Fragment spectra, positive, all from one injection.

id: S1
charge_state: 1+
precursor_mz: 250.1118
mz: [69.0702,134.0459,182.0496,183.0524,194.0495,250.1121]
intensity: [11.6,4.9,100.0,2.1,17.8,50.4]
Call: Composition C11H16N5S+; not identified further. RT = 4.2 min.
Annotated peaks: 69.0702 = C5H9+ | 134.0459 = C5H4N5+ | 182.0496 = C6H8N5S+ loss of C5H8 | 194.0495 = C7H8N5S+ loss of C4H8 | 250.1121 = C11H16N5S+ precursor

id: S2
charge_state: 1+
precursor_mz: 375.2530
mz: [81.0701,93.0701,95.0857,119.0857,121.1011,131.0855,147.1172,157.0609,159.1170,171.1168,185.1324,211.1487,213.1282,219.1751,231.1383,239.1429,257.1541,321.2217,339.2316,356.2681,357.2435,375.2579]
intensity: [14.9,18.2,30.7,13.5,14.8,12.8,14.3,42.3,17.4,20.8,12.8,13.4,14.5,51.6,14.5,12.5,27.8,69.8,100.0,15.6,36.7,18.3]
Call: Composition C23H35O4+; not identified further. Likely class: Steroids and steroid derivatives. RT = 4.2 min.
Annotated peaks: 81.0701 = C6H9+ | 93.0701 = C7H9+ | 95.0857 = C7H11+ | 119.0857 = C9H11+ | 121.1011 = C9H13+ | 131.0855 = C10H11+ | 147.1172 = C11H15+ | 159.1170 = C12H15+ | 171.1168 = C13H15+ | 185.1324 = C14H17+ | 211.1487 = C16H19+ | 213.1282 = C15H17O+ | 219.1751 = C15H23O+ | 231.1383 = C15H19O2+ | 257.1541 = C17H21O2+ | 321.2217 = C23H29O+ loss of 3 H2O | 339.2316 = C23H31O2+ loss of 2 H2O | 357.2435 = C23H33O3+ loss of H2O

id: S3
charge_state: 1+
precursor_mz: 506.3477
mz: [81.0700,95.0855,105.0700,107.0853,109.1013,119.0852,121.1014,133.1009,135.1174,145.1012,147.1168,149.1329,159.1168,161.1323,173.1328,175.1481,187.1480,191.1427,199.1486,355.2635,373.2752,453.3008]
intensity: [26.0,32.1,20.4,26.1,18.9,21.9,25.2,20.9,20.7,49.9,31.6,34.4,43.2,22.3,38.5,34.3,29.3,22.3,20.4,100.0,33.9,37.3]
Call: Composition C29H48NO6+; not identified further. RT = 4.2 min.
Annotated peaks: 81.0700 = C6H9+ | 95.0855 = C7H11+ | 105.0700 = C8H9+ | 107.0853 = C8H11+ | 109.1013 = C8H13+ | 119.0852 = C9H11+ | 121.1014 = C9H13+ | 133.1009 = C10H13+ | 135.1174 = C10H15+ | 145.1012 = C11H13+ | 147.1168 = C11H15+ | 149.1329 = C11H17+ | 159.1168 = C12H15+ | 161.1323 = C12H17+ | 173.1328 = C13H17+ | 175.1481 = C13H19+ | 187.1480 = C14H19+ | 191.1427 = C13H19O+ | 199.1486 = C15H19+ | 355.2635 = C24H35O2+ | 373.2752 = C24H37O3+ | 453.3008 = C29H41O4+ loss of 2 H2O + NH3

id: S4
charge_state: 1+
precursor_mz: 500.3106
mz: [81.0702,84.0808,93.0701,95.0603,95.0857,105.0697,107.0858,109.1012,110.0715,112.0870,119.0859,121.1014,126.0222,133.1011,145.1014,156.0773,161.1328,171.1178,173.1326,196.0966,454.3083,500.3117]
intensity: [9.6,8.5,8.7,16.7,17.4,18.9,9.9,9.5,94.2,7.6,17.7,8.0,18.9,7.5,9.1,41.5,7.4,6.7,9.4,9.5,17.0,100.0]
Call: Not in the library, but it fragments like a known compound (CC(CCC(=O)O)C1CCC2C3C(O)CC4CC(NC(Cc5cnc[nH]5)C(=O)O)CCC4(C)C3CCC12C) offset by -30.0470 = -C2H6. That gives C28H41N3O5 ([M+H]+). Treat the relationship as a lead only. RT = 4.3 min.
Annotated peaks: 81.0702 = C6H9+ | 93.0701 = C7H9+ | 95.0603 = C5H7N2+ | 95.0857 = C7H11+ | 105.0697 = C8H9+ | 107.0858 = C8H11+ | 109.1012 = C8H13+ | 110.0715 = C5H8N3+ | 112.0870 = C5H10N3+ | 119.0859 = C9H11+ | 121.1014 = C9H13+ | 133.1011 = C10H13+ | 145.1014 = C11H13+ | 156.0773 = C6H10N3O2+ | 161.1328 = C12H17+ | 171.1178 = C13H15+ | 173.1326 = C13H17+ | 454.3083 = C27H40N3O3+ loss of CH2O2 | 500.3117 = C28H42N3O5+ precursor

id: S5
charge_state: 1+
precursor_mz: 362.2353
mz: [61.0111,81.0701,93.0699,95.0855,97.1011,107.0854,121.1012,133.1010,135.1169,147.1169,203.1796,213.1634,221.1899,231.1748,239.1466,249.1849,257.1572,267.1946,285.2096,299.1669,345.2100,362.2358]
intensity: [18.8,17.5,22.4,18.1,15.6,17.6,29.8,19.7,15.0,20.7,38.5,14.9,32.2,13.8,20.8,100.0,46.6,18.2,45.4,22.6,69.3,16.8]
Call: Ion formula probably C18H36NO4S+. RT = 4.5 min.
Annotated peaks: 61.0111 = C2H5S+ | 81.0701 = C6H9+ | 93.0699 = C7H9+ | 95.0855 = C7H11+ | 97.1011 = C7H13+ | 107.0854 = C8H11+ | 121.1012 = C9H13+ | 133.1010 = C10H13+ | 135.1169 = C10H15+ | 147.1169 = C11H15+ | 203.1796 = C15H23+ | 213.1634 = C16H21+ | 221.1899 = C15H25O+ | 231.1748 = C16H23O+ | 249.1849 = C16H25O2+ | 257.1572 = C14H25O2S+ | 267.1946 = C16H27O3+ loss of C2H9NOS | 299.1669 = C16H27O3S+ loss of C2H9NO | 345.2100 = C18H33O4S+ loss of NH3 | 362.2358 = C18H36NO4S+ precursor

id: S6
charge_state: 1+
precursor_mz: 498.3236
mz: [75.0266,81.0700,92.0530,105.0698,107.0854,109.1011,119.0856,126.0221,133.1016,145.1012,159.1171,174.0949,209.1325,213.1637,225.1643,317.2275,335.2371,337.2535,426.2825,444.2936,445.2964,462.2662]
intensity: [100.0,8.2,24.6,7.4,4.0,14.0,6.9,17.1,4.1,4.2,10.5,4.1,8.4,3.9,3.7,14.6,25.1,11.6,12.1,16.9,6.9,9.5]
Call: C27H48NO5S+; most likely C27H47NO5S as [M+H]+. No structure assigned. Likely class: Steroids and steroid derivatives. RT = 4.6 min.
Chance of each structure for C27H47NO5S [M+H]+: CSCCNC(=O)CCC(C)C1CCC2C3C(O)C(O)C4CC(O)CCC4(C)C3CC(O)C12C (in silico) (12%) | CSCCNC(=O)CCC(C)C1CCC2C3C(O)CC4(O)CC(O)CCC4(C)C3CC(O)C12C (in silico) (4%) | something else (84%)
Annotated peaks: 75.0266 = C3H7S+ | 81.0700 = C6H9+ | 92.0530 = C3H10NS+ | 105.0698 = C8H9+ | 107.0854 = C8H11+ | 109.1011 = C8H13+ | 119.0856 = C9H11+ | 126.0221 = C2H8NO3S+ | 133.1016 = C10H13+ | 145.1012 = C11H13+ | 159.1171 = C12H15+ | 174.0949 = C8H16NOS+ | 209.1325 = C16H17+ | 317.2275 = C24H29+ | 335.2371 = C24H31O+ | 337.2535 = C24H33O+ | 426.2825 = C27H40NOS+ loss of H8O4 | 444.2936 = C27H42NO2S+ loss of 3 H2O

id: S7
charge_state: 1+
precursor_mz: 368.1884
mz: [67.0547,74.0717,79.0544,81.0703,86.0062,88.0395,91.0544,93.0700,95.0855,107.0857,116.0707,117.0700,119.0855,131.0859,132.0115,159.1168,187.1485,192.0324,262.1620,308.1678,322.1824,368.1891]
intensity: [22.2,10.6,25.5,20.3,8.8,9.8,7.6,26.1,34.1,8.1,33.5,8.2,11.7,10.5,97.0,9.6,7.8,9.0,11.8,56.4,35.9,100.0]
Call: C19H30NO4S+; most likely C19H29NO4S as [M+H]+. No structure assigned. RT = 4.6 min.
Annotated peaks: 67.0547 = C5H7+ | 79.0544 = C6H7+ | 81.0703 = C6H9+ | 86.0062 = C3H4NS+ | 88.0395 = C3H6NO2+ | 91.0544 = C7H7+ | 93.0700 = C7H9+ | 95.0855 = C7H11+ | 107.0857 = C8H11+ | 116.0707 = C5H10NO2+ | 117.0700 = C9H9+ | 119.0855 = C9H11+ | 131.0859 = C10H11+ | 132.0115 = C4H6NO2S+ | 159.1168 = C12H15+ | 187.1485 = C14H19+ | 192.0324 = C6H10NO4S+ | 262.1620 = C16H24NS+ | 308.1678 = C17H26NO2S+ loss of C2H4O2 | 322.1824 = C18H28NO2S+ loss of CH2O2 | 368.1891 = C19H30NO4S+ precursor

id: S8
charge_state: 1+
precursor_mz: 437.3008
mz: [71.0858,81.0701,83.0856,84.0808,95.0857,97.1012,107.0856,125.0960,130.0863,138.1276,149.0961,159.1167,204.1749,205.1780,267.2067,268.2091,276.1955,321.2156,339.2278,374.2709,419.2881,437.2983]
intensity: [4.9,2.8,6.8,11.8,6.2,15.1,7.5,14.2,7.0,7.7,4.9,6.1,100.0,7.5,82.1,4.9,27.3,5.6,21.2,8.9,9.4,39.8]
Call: Ion formula probably C24H41N2O5+. RT = 4.9 min.
Annotated peaks: 71.0858 = C5H11+ | 83.0856 = C6H11+ | 84.0808 = C5H10N+ | 95.0857 = C7H11+ | 97.1012 = C7H13+ | 107.0856 = C8H11+ | 125.0960 = C8H13O+ | 130.0863 = C6H12NO2+ | 138.1276 = C9H16N+ | 149.0961 = C10H13O+ | 159.1167 = C12H15+ | 204.1749 = C14H22N+ | 267.2067 = C15H27N2O2+ | 276.1955 = C17H26NO2+ | 339.2278 = C18H31N2O4+ loss of C6H10O | 374.2709 = C23H36NO3+ loss of CH5NO2 | 437.2983 = C24H41N2O5+ precursor
